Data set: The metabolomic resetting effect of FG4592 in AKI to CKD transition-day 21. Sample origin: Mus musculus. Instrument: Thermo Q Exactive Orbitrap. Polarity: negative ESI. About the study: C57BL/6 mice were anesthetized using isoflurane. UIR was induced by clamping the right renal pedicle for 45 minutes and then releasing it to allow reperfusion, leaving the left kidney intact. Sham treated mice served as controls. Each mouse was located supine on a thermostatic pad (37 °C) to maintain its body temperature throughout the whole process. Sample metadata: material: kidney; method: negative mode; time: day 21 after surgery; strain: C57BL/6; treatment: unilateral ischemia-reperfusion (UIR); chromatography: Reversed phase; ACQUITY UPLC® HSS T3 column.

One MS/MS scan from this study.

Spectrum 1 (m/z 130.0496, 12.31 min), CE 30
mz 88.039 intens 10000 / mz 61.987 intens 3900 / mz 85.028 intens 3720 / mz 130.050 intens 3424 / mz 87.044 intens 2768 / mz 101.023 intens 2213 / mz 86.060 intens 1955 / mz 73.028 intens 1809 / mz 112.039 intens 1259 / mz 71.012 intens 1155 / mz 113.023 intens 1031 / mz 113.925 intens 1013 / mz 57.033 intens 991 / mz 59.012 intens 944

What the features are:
1 (130.0496): Ion formula C5H8NO3-; adduct and structure open. Confidence 1.00.
